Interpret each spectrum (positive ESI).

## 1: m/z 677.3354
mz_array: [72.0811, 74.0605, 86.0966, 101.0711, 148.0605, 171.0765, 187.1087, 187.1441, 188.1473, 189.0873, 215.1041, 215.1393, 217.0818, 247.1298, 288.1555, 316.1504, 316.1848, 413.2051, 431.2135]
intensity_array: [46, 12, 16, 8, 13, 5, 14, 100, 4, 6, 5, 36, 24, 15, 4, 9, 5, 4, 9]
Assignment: C28H49N6O13+; most likely C28H48N6O13 as [M+H]+. No structure assigned. Elutes at 139 s.
Peak assignments: 72.0811 = C4H10N+; 74.0605 = C3H8NO+; 86.0966 = C5H12N+; 101.0711 = C4H9N2O+; 148.0605 = C5H10NO4+; 171.0765 = C7H11N2O3+; 187.1087 = C8H15N2O3+; 187.1441 = C9H19N2O2+; 189.0873 = C7H13N2O4+; 215.1041 = C10H11N6+; 215.1393 = C10H19N2O3+; 217.0818 = C8H13N2O5+; 288.1555 = C12H22N3O5+; 316.1504 = C13H22N3O6+

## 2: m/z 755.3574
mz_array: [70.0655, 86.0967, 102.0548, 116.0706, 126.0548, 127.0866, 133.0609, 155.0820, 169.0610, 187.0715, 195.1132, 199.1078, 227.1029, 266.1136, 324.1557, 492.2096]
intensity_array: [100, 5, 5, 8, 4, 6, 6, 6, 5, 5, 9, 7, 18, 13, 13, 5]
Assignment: C32H51N8O13+; most likely C32H50N8O13 as [M+H]+. No structure assigned. Likely class: Polypeptides. Elutes at 141 s.
Peak assignments: 70.0655 = C4H8N+; 86.0967 = C5H12N+; 102.0548 = C4H8NO2+; 116.0706 = C5H10NO2+; 126.0548 = C6H8NO2+; 127.0866 = C6H11N2O+; 133.0609 = C4H9N2O3+; 155.0820 = C7H11N2O2+; 169.0610 = C7H9N2O3+; 187.0715 = C7H11N2O4+; 195.1132 = C10H15N2O2+; 199.1078 = C9H15N2O3+; 227.1029 = C10H15N2O4+; 266.1136 = C12H16N3O4+; 324.1557 = C15H22N3O5+

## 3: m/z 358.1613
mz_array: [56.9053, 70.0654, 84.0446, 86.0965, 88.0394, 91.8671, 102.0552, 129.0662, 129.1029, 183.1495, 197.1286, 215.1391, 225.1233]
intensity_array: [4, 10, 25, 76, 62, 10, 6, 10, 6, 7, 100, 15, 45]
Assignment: Ion formula C15H24N3O7+; adduct and structure open. Elutes at 143 s.
Peak assignments: 70.0654 = C4H8N+; 84.0446 = C4H6NO+; 86.0965 = C5H12N+; 88.0394 = C3H6NO2+; 102.0552 = C4H8NO2+; 129.0662 = C5H9N2O2+; 129.1029 = C6H13N2O+; 183.1495 = C10H19N2O+; 197.1286 = C10H17N2O2+; 215.1391 = C10H19N2O3+; 225.1233 = C11H17N2O3+

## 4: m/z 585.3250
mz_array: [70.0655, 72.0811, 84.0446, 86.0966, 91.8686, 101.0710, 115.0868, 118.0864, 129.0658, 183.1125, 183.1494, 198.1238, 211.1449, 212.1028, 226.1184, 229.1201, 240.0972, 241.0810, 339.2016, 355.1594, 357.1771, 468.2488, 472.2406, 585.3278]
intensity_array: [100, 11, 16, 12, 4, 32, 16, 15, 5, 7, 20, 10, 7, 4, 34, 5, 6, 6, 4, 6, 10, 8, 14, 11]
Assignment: C26H45N6O9+; most likely C26H44N6O9 as [M+H]+. No structure assigned. Elutes at 148 s.
Peak assignments: 70.0655 = C4H8N+; 72.0811 = C4H10N+; 84.0446 = C4H6NO+; 86.0966 = C5H12N+; 101.0710 = C4H9N2O+; 115.0868 = C5H11N2O+; 118.0864 = C5H12NO2+; 129.0658 = C5H9N2O2+; 183.1125 = C9H15N2O2+; 183.1494 = C10H19N2O+; 198.1238 = C9H16N3O2+; 211.1449 = C11H19N2O2+; 212.1028 = C9H14N3O3+; 226.1184 = C10H16N3O3+; 229.1201 = C11H13N6+; 339.2016 = C15H31O8+; 357.1771 = C15H25N4O6+; 472.2406 = C20H34N5O8+; 585.3278 = precursor

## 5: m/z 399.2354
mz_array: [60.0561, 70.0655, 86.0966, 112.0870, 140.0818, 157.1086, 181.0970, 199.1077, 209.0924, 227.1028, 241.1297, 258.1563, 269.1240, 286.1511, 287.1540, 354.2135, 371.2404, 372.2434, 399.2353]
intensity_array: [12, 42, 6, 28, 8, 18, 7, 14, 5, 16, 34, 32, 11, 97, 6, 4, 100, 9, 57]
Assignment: Tentative composition C17H31N6O5+. Elutes at 152 s.
Peak assignments: 70.0655 = C4H8N+; 86.0966 = C5H12N+; 112.0870 = C5H10N3+; 140.0818 = C6H10N3O+; 157.1086 = C6H13N4O+; 181.0970 = C9H13N2O2+; 199.1077 = C9H15N2O3+; 209.0924 = C10H13N2O3+; 227.1028 = C10H15N2O4+; 241.1297 = C10H17N4O3+; 258.1563 = C10H20N5O3+; 269.1240 = C11H17N4O4+; 286.1511 = C11H20N5O4+; 354.2135 = C16H28N5O4+ loss of CH3NO; 371.2404 = C16H31N6O4+ loss of CO; 399.2353 = precursor

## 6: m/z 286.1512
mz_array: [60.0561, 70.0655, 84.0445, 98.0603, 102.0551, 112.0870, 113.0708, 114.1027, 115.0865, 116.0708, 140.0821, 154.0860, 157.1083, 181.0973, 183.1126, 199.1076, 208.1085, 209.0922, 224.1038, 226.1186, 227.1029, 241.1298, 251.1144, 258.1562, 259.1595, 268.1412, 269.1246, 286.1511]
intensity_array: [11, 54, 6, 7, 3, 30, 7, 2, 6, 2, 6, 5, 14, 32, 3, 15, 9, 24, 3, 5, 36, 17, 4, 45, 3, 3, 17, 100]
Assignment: Ion formula C11H20N5O4+; adduct and structure open. Co-elutes with scan 5, which gives this ion as a fragment: possibly formed in the source. Elutes at 153 s.
Peak assignments: 70.0655 = C4H8N+; 84.0445 = C4H6NO+; 98.0603 = C5H8NO+; 102.0551 = C4H8NO2+; 112.0870 = C5H10N3+; 113.0708 = C5H9N2O+; 114.1027 = C5H12N3+; 115.0865 = C5H11N2O+; 116.0708 = C5H10NO2+; 140.0821 = C6H10N3O+; 154.0860 = C8H12NO2+; 157.1083 = C6H13N4O+; 181.0973 = C9H13N2O2+; 183.1126 = C9H15N2O2+; 199.1076 = C9H15N2O3+ loss of C2H5N3O; 208.1085 = C10H14N3O2+ loss of CH6N2O2; 209.0922 = C10H13N2O3+ loss of CH7N3O; 224.1038 = C10H14N3O3+ loss of CH6N2O; 226.1186 = C10H16N3O3+ loss of CH4N2O; 227.1029 = C10H15N2O4+ loss of CH5N3; 241.1298 = C10H17N4O3+ loss of CH3NO; 251.1144 = C11H15N4O3+ loss of H2O + NH3; 258.1562 = C10H20N5O3+ loss of CO; 268.1412 = C11H18N5O3+ loss of H2O; 269.1246 = C11H17N4O4+ loss of NH3; 286.1511 = precursor

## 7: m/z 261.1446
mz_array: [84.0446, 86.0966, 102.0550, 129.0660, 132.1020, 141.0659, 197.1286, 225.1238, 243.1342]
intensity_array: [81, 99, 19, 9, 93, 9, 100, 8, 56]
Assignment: C11H21N2O5+; most likely C11H20N2O5 as [M+H]+. No structure assigned. Likely class: Carboxylic acids and derivatives. Elutes at 153 s.
Structure candidates for C11H20N2O5 [M+H]+, most likely first: 0.43 glutamylisoleucine, CCC(C)C(NC(=O)C(N)CCC(=O)O)C(=O)O; 0.03 Glu-Leu, CC(C)CC(NC(=O)C(N)CCC(=O)O)C(=O)O; 0.03 gamma-Glu-Ile, CCC(C)C(NC(=O)CCC(N)C(=O)O)C(=O)O; 0.51 something else
Peak assignments: 84.0446 = C4H6NO+; 86.0966 = C5H12N+; 102.0550 = C4H8NO2+; 129.0660 = C5H9N2O2+; 132.1020 = C6H14NO2+; 141.0659 = C6H9N2O2+; 197.1286 = C10H17N2O2+ loss of CH2O2 + H2O; 225.1238 = C11H17N2O3+ loss of 2 H2O; 243.1342 = C11H19N2O4+ loss of H2O

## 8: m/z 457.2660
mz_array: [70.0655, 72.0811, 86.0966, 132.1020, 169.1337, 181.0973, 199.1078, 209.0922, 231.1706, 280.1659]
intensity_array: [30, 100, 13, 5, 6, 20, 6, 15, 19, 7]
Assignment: C21H37N4O7+; most likely C21H36N4O7 as [M+H]+. No structure assigned. Likely class: Polypeptides. Elutes at 156 s.
Structure candidates for C21H36N4O7 [M+H]+, most likely first: 0.13 CC(C)CC(NC(=O)C(NC(=O)C1CCCN1C(=O)C(N)CCC(=O)O)C(C)C)C(=O)O (in silico); 0.06 CCC(C)C(NC(=O)C(NC(=O)C1CCCN1C(=O)C(N)CCC(=O)O)C(C)C)C(=O)O (in silico); 0.81 something else
Peak assignments: 70.0655 = C4H8N+; 72.0811 = C4H10N+; 86.0966 = C5H12N+; 132.1020 = C6H14NO2+; 169.1337 = C9H17N2O+; 181.0973 = C9H13N2O2+; 199.1078 = C9H15N2O3+; 209.0922 = C10H13N2O3+; 231.1706 = C11H23N2O3+; 280.1659 = C14H22N3O3+

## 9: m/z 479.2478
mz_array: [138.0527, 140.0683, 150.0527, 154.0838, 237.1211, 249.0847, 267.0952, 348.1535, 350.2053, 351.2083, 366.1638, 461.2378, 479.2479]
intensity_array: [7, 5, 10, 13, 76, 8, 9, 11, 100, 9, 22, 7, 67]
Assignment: C21H36N4NaO7+; most likely C21H36N4O7 as [M+Na]+. No structure assigned. Elutes at 156 s.
Peak assignments: 138.0527 = C5H9NNaO2+; 140.0683 = C5H11NNaO2+; 150.0527 = C6H9NNaO2+; 154.0838 = C6H13NNaO2+; 237.1211 = C10H18N2NaO3+; 249.0847 = C10H14N2NaO4+; 267.0952 = C10H16N2NaO5+; 348.1535 = C15H23N3NaO5+; 350.2053 = C16H29N3NaO4+; 366.1638 = C15H25N3NaO6+; 461.2378 = C21H34N4NaO6+ loss of H2O; 479.2479 = precursor

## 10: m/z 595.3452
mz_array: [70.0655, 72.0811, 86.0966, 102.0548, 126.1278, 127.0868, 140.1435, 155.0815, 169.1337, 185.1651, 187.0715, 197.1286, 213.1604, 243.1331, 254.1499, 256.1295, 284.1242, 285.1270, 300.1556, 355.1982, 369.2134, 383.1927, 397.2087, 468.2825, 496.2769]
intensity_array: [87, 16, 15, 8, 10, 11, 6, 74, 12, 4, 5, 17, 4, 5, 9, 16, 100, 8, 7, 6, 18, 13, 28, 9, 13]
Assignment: C28H47N6O8+; most likely C28H46N6O8 as [M+H]+. No structure assigned. Likely class: Carboxylic acids and derivatives. Elutes at 158 s.
Peak assignments: 70.0655 = C4H8N+; 72.0811 = C4H10N+; 86.0966 = C5H12N+; 102.0548 = C4H8NO2+; 126.1278 = C8H16N+; 127.0868 = C6H11N2O+; 140.1435 = C9H18N+; 155.0815 = C7H11N2O2+; 169.1337 = C9H17N2O+; 185.1651 = C10H21N2O+; 187.0715 = C7H11N2O4+; 197.1286 = C10H17N2O2+; 213.1604 = C11H21N2O2+; 254.1499 = C12H20N3O3+; 256.1295 = C11H18N3O4+; 284.1242 = C12H18N3O5+; 300.1556 = C13H22N3O5+; 355.1982 = C16H27N4O5+; 369.2134 = C17H29N4O5+; 383.1927 = C17H27N4O6+; 397.2087 = C18H29N4O6+; 468.2825 = C22H38N5O6+; 496.2769 = C23H38N5O7+ loss of C5H9NO

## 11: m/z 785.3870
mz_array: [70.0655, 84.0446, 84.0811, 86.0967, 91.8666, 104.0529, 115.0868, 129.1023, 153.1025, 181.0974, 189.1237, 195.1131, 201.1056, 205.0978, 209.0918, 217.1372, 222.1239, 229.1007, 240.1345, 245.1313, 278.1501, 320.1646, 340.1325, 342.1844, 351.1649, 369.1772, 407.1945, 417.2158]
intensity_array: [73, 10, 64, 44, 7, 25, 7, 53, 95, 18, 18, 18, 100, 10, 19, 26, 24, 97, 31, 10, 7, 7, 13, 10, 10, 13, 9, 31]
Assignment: C34H57N8O11S+; most likely C34H56N8O11S as [M+H]+. No structure assigned. Likely class: Polypeptides. Elutes at 159 s.
Peak assignments: 70.0655 = C4H8N+; 84.0446 = C4H6NO+; 84.0811 = C5H10N+; 86.0967 = C5H12N+; 104.0529 = C4H10NS+; 115.0868 = C5H11N2O+; 129.1023 = C6H13N2O+; 153.1025 = C8H13N2O+; 189.1237 = C8H17N2O3+; 209.0918 = C10H13N2O3+; 217.1372 = C10H21N2OS+; 222.1239 = C11H16N3O2+; 240.1345 = C11H18N3O3+; 278.1501 = C14H20N3O3+; 407.1945 = C20H23N8O2+

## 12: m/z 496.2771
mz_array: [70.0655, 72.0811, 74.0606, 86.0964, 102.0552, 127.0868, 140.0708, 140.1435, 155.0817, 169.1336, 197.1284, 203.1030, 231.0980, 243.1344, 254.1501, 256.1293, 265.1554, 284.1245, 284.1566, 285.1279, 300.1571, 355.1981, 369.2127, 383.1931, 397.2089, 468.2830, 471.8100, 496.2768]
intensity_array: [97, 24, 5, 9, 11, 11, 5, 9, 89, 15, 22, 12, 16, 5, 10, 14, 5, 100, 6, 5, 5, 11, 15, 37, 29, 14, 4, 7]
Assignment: C23H38N5O7+; most likely C23H37N5O7 as [M+H]+. No structure assigned. Elutes at 159 s.
Structure candidates for C23H37N5O7 [M+H]+, most likely first: 0.05 CCC(C)C1NC(=O)C(CCC(=O)O)NC(=O)CNC(=O)C2CCCN2C(=O)C(C(C)C)NC1=O (in silico); 0.05 CCC(C)C1NC(=O)C(C(C)C)NC(=O)C(CCC(=O)O)NC(=O)CNC(=O)C2CCCN2C1=O; 0.90 something else
Peak assignments: 70.0655 = C4H8N+; 72.0811 = C4H10N+; 74.0606 = C3H8NO+; 86.0964 = C5H12N+; 102.0552 = C4H8NO2+; 127.0868 = C6H11N2O+; 140.0708 = C7H10NO2+; 140.1435 = C9H18N+; 155.0817 = C7H11N2O2+; 169.1336 = C9H17N2O+; 197.1284 = C10H17N2O2+; 203.1030 = C8H15N2O4+; 231.0980 = C9H15N2O5+; 243.1344 = C11H19N2O4+; 254.1501 = C12H20N3O3+; 256.1293 = C11H18N3O4+; 265.1554 = C14H21N2O3+; 284.1245 = C12H18N3O5+; 284.1566 = C8H22N5O6+; 355.1981 = C16H27N4O5+; 369.2127 = C17H29N4O5+; 383.1931 = C17H27N4O6+; 397.2089 = C18H29N4O6+ loss of C5H9NO; 468.2830 = C22H38N5O6+ loss of CO; 496.2768 = precursor

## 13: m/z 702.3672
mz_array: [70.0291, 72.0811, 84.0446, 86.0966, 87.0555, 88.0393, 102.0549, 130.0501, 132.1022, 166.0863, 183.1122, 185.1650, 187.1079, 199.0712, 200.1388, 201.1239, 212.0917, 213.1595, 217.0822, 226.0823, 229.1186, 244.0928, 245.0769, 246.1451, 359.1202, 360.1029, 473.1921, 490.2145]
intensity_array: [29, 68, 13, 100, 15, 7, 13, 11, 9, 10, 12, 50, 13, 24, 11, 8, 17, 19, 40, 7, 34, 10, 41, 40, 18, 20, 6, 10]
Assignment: C30H52N7O12+; most likely C30H51N7O12 as [M+H]+. No structure assigned. Likely class: Carboxylic acids and derivatives. Elutes at 162 s.
Peak assignments: 70.0291 = C3H4NO+; 72.0811 = C4H10N+; 84.0446 = C4H6NO+; 86.0966 = C5H12N+; 87.0555 = C3H7N2O+; 88.0393 = C3H6NO2+; 102.0549 = C4H8NO2+; 130.0501 = C5H8NO3+; 132.1022 = C6H14NO2+; 166.0863 = C9H12NO2+; 183.1122 = C9H15N2O2+; 185.1650 = C10H21N2O+; 187.1079 = C8H15N2O3+; 199.0712 = C8H11N2O4+; 200.1388 = C9H18N3O2+; 201.1239 = C9H17N2O3+; 212.0917 = C10H14NO4+; 213.1595 = C11H21N2O2+; 217.0822 = C8H13N2O5+; 226.0823 = C9H12N3O4+; 229.1186 = C10H17N2O4+; 244.0928 = C9H14N3O5+; 245.0769 = C9H13N2O6+; 246.1451 = C10H20N3O4+; 359.1202 = C13H19N4O8+; 490.2145 = C19H32N5O10+

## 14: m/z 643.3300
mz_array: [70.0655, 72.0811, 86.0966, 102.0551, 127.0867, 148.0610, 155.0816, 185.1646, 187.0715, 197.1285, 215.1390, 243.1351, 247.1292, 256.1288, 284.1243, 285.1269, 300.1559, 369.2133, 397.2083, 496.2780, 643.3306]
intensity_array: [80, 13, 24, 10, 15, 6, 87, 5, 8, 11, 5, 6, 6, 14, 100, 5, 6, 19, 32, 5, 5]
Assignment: C28H47N6O11+; most likely C28H46N6O11 as [M+H]+. No structure assigned. Likely class: Polypeptides. Elutes at 164 s.
Peak assignments: 70.0655 = C4H8N+; 72.0811 = C4H10N+; 86.0966 = C5H12N+; 102.0551 = C4H8NO2+; 127.0867 = C6H11N2O+; 155.0816 = C7H11N2O2+; 185.1646 = C10H21N2O+; 187.0715 = C7H11N2O4+; 197.1285 = C10H17N2O2+; 215.1390 = C10H19N2O3+; 247.1292 = C10H19N2O5+; 256.1288 = C11H18N3O4+; 284.1243 = C12H18N3O5+; 300.1559 = C13H22N3O5+; 496.2780 = C23H38N5O7+; 643.3306 = precursor

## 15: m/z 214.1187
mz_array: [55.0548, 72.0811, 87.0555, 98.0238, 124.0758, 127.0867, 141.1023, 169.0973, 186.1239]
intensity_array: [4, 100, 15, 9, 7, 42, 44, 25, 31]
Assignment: Ion formula C9H16N3O3+; adduct and structure open. Likely class: Carboxylic acids and derivatives. Elutes at 165 s.
Peak assignments: 55.0548 = C4H7+; 72.0811 = C4H10N+; 87.0555 = C3H7N2O+; 98.0238 = C4H4NO2+; 124.0758 = C7H10NO+ loss of C2H6N2O2; 127.0867 = C6H11N2O+ loss of C3H5NO2; 141.1023 = C7H13N2O+ loss of C2H3NO2; 169.0973 = C8H13N2O2+ loss of CH3NO; 186.1239 = C8H16N3O2+ loss of CO

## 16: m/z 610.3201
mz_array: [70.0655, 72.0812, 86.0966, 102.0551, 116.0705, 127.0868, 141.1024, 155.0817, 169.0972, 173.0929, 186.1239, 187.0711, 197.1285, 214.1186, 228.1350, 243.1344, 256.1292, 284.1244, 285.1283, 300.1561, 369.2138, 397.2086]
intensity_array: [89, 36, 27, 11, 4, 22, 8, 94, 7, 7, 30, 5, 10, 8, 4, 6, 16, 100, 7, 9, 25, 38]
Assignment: C27H44N7O9+; most likely C27H43N7O9 as [M+H]+. No structure assigned. Likely class: Carboxylic acids and derivatives. Elutes at 165 s.
Peak assignments: 70.0655 = C4H8N+; 72.0812 = C4H10N+; 86.0966 = C5H12N+; 102.0551 = C4H8NO2+; 116.0705 = C5H10NO2+; 127.0868 = C6H11N2O+; 141.1024 = C7H13N2O+; 155.0817 = C7H11N2O2+; 169.0972 = C8H13N2O2+; 173.0929 = C7H13N2O3+; 186.1239 = C8H16N3O2+; 187.0711 = C7H11N2O4+; 197.1285 = C10H17N2O2+; 214.1186 = C9H16N3O3+; 228.1350 = C10H18N3O3+; 243.1344 = C11H19N2O4+; 256.1292 = C11H18N3O4+; 284.1244 = C12H18N3O5+; 369.2138 = C17H29N4O5+; 397.2086 = C18H29N4O6+

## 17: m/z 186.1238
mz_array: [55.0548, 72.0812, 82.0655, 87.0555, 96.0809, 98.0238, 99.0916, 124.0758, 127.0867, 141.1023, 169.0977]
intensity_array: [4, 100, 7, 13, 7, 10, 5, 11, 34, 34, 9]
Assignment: Tentative composition C8H16N3O2+. Likely class: Carboxylic acids and derivatives. May be an in-source fragment. Elutes at 165 s.
Peak assignments: 55.0548 = C4H7+; 72.0812 = C4H10N+; 82.0655 = C5H8N+; 87.0555 = C3H7N2O+ loss of C5H9NO; 96.0809 = C6H10N+ loss of C2H6N2O2; 98.0238 = C4H4NO2+ loss of C4H12N2; 99.0916 = C5H11N2+ loss of C3H5NO2; 124.0758 = C7H10NO+ loss of CH6N2O; 127.0867 = C6H11N2O+ loss of C2H5NO; 141.1023 = C7H13N2O+ loss of CH3NO; 169.0977 = C8H13N2O2+ loss of NH3

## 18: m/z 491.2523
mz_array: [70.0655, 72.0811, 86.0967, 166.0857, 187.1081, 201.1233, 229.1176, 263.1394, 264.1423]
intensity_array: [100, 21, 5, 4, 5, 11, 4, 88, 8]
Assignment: C24H35N4O7+; most likely C24H34N4O7 as [M+H]+. No structure assigned. Likely class: Carboxylic acids and derivatives. Elutes at 168 s.
Structure candidates for C24H34N4O7 [M+H]+, most likely first: 0.21 CC(C)C(N)C(=O)NC(CCC(=O)O)C(=O)N1CCCC1C(=O)NC(Cc1ccccc1)C(=O)O (in silico); 0.79 something else
Peak assignments: 70.0655 = C4H8N+; 72.0811 = C4H10N+; 86.0967 = C5H12N+; 166.0857 = C9H12NO2+; 187.1081 = C8H15N2O3+; 201.1233 = C9H17N2O3+; 229.1176 = C10H17N2O4+; 263.1394 = C14H19N2O3+

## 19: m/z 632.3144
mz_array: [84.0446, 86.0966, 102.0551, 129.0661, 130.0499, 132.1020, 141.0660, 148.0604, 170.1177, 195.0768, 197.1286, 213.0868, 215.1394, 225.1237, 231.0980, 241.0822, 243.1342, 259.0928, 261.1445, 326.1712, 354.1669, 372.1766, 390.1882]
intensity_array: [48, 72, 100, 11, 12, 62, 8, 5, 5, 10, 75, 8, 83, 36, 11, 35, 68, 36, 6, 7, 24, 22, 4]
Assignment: C27H46N5O12+; most likely C27H45N5O12 as [M+H]+. No structure assigned. Elutes at 169 s.
Peak assignments: 84.0446 = C4H6NO+; 86.0966 = C5H12N+; 102.0551 = C4H8NO2+; 129.0661 = C5H9N2O2+; 130.0499 = C5H8NO3+; 132.1020 = C6H14NO2+; 141.0660 = C6H9N2O2+; 148.0604 = C5H10NO4+; 170.1177 = C9H16NO2+; 195.0768 = C9H11N2O3+; 197.1286 = C10H17N2O2+; 213.0868 = C9H13N2O4+; 215.1394 = C10H19N2O3+; 225.1237 = C11H17N2O3+; 231.0980 = C9H15N2O5+; 241.0822 = C10H13N2O5+; 243.1342 = C11H19N2O4+; 259.0928 = C10H15N2O6+; 261.1445 = C11H21N2O5+; 326.1712 = C15H24N3O5+; 354.1669 = C16H24N3O6+; 372.1766 = C16H26N3O7+; 390.1882 = C16H28N3O8+

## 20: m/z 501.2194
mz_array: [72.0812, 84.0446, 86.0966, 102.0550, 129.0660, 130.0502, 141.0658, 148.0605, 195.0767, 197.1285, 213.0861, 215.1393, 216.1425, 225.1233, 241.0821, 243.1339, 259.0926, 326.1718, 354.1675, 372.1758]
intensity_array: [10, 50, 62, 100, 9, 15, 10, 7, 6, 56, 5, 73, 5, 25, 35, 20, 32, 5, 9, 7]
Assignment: Ion formula C21H33N4O10+; adduct and structure open. Elutes at 169 s.
Peak assignments: 72.0812 = C4H10N+; 84.0446 = C4H6NO+; 86.0966 = C5H12N+; 102.0550 = C4H8NO2+; 129.0660 = C5H9N2O2+; 130.0502 = C5H8NO3+; 141.0658 = C6H9N2O2+; 148.0605 = C5H10NO4+; 195.0767 = C9H11N2O3+; 197.1285 = C10H17N2O2+; 215.1393 = C10H19N2O3+; 225.1233 = C11H17N2O3+; 241.0821 = C10H13N2O5+; 243.1339 = C11H19N2O4+; 259.0926 = C10H15N2O6+; 326.1718 = C15H24N3O5+; 372.1758 = C16H26N3O7+

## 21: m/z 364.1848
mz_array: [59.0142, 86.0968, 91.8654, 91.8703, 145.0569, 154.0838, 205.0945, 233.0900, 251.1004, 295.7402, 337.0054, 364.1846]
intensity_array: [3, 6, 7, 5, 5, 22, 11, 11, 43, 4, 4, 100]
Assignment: C16H27N3NaO5+; most likely C16H27N3O5 as [M+Na]+. No structure assigned. Elutes at 175 s.
Structure candidates for C16H27N3O5 [M+Na]+, most likely first: 0.10 CC(C)CC(NC(=O)C(NC(=O)C1CCC(=O)N1)C(C)C)C(=O)O (in silico); 0.03 CCC(C)C(NC(=O)C(NC(=O)C1CCC(=O)N1)C(C)C)C(=O)O (in silico); 0.87 something else
Peak assignments: 86.0968 = C5H12N+; 154.0838 = C6H13NNaO2+; 205.0945 = C9H14N2NaO2+; 233.0900 = C10H14N2NaO3+; 251.1004 = C10H16N2NaO4+; 364.1846 = precursor

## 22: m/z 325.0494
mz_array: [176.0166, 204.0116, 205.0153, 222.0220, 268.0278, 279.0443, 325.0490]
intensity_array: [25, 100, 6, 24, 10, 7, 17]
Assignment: C13H13N2O6S+; most likely C13H12N2O6S as [M+H]+. No structure assigned. Elutes at 175 s.
Peak assignments: 176.0166 = C9H6NOS+; 204.0116 = C10H6NO2S+; 222.0220 = C10H8NO3S+; 268.0278 = C11H10NO5S+ loss of C2H3NO; 279.0443 = C12H11N2O4S+ loss of CH2O2; 325.0490 = precursor

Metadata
Species: Pseudomonas psychrophila
Acquired on: Q Exactive
Preparation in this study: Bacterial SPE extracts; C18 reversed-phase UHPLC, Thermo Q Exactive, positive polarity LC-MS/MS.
Method: C18 RP, positive, Q Exactive
Title: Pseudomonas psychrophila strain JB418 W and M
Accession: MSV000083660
